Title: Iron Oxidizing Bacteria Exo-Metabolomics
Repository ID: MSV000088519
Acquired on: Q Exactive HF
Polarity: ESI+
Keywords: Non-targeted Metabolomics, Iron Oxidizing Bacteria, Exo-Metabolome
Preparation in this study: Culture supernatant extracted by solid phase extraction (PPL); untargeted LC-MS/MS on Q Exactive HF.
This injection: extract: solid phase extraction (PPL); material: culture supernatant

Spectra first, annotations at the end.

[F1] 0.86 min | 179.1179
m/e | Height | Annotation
59.0498 | 0.17 | C3H7O+ (C7H8N2 lost)
72.0450 | 0.93 | C3H6NO+ (C7H9N lost)
81.0705 | 0.04 | C6H9+ (C4H6N2O lost)
91.0545 | 0.05 | C7H7+ (C3H8N2O lost)
106.0655 | 0.35 | C7H8N+ (C3H7NO lost)
119.0861 | 0.11 | C9H11+ (CH4N2O lost)
120.0529 | 0.12 | 
121.0649 | 0.04 | C8H9O+ (C2H6N2 lost)
123.0441 | 0.06 | 
134.0602 | 1.00 | C8H8NO+ (C2H7N lost)
161.0953 | 0.08 | 
164.0405 | 0.10 | 
179.1179 | 0.39 | precursor
[F2] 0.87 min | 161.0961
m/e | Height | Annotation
72.0815 | 0.06 | 
88.0221 | 0.05 | 
91.0546 | 0.06 | C7H7+ (C4H6O lost)
105.0705 | 0.19 | C8H9+ (C3H4O lost)
118.9631 | 0.10 | 
119.0857 | 0.16 | C9H11+ (C2H2O lost)
130.9823 | 0.04 | 
132.9783 | 0.21 | 
133.0649 | 0.90 | C9H9O+ (C2H4 lost)
133.1011 | 0.15 | C10H13+ (CO lost)
137.9865 | 0.12 | 
146.0721 | 0.07 | 
146.9939 | 0.07 | 
161.0956 | 1.00 | precursor
[F3] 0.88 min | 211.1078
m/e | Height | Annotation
69.0706 | 0.10 | C5H9+ (C5H6N2O3 lost)
70.0657 | 0.88 | C4H8N+ (C6H7NO3 lost)
86.0969 | 1.00 | C5H12N+ (C5H3NO3 lost)
95.0859 | 0.10 | C7H11+ (C3H4N2O3 lost)
98.0604 | 0.36 | C5H8NO+ (C5H7NO2 lost)
134.0600 | 0.19 | C8H8NO+ (C2H7NO2 lost)
138.1277 | 0.11 | 
148.9771 | 0.12 | 
152.0705 | 0.97 | C8H10NO2+ (C2H5NO lost)
169.0882 | 0.40 | 
183.1049 | 0.16 | 
183.1487 | 0.26 | 
184.1119 | 0.36 | 
200.9193 | 0.11 | 
[F4] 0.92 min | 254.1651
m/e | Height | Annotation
224.1180 | 1.00 | C14H14N3+ (C2H6 lost)
225.1261 | 0.11 | C14H15N3+•
238.1336 | 0.15 | C15H16N3+ (CH4 lost)
239.1415 | 0.58 | C15H17N3+•
254.1633 | 0.25 | precursor
[F5] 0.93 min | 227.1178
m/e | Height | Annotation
106.0654 | 0.18 | C7H8N+ (C7H7NO lost)
182.0965 | 0.07 | C13H12N+ (CH3NO lost)
185.0836 | 0.05 | 
199.1228 | 1.00 | C13H15N2+ (CO lost)
200.1068 | 0.44 | C13H14NO+ (HCN lost)
212.0945 | 0.04 | 
227.1177 | 0.75 | precursor
[F6] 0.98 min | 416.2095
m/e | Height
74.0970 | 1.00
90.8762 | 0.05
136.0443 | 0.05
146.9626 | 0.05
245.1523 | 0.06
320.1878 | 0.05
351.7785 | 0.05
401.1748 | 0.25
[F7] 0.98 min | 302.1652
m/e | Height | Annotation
74.0969 | 0.03 | C4H12N+
171.0309 | 0.02 | 
181.0761 | 0.04 | C12H9N2+ (C8H11N lost)
195.0920 | 0.04 | C13H11N2+ (C7H9N lost)
196.0995 | 0.38 | C13H12N2+•
220.0432 | 0.04 | 
271.1219 | 0.02 | 
272.1292 | 0.05 | 
286.1348 | 0.02 | C19H16N3+ (CH4 lost)
287.1418 | 0.21 | C19H17N3+•
302.1651 | 1.00 | precursor
[F8] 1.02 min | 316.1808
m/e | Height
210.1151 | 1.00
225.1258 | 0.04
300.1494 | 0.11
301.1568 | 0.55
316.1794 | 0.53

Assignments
F1 (179.1179): Ion formula C10H15N2O+; adduct and structure open. Class: Benzene and substituted derivatives. Estimated probability 0.99.
F2 (161.0961): Ion formula C11H13O+; adduct and structure open.
Chance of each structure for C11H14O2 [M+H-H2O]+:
  Ethyl 3-phenylpropionate, CCOC(=O)CCc1ccccc1 (0.10)
  3-(4-ethylphenyl)propanoic Acid, CCc1ccc(CCC(=O)O)cc1 (0.08)
  none of these (0.82)
F3 (211.1078): Ion formula C10H15N2O3+; adduct and structure open.
F4 (254.1651): Ion formula C16H20N3+; adduct and structure open. Estimated probability 0.99.
F5 (227.1178): Ion formula C14H15N2O+; adduct and structure open.
F6 (416.2095): Not annotated.
F7 (302.1652): Ion C20H20N3+, likely [M+H]+ of C20H19N3; structure open.
F8 (316.1808): Unassigned.
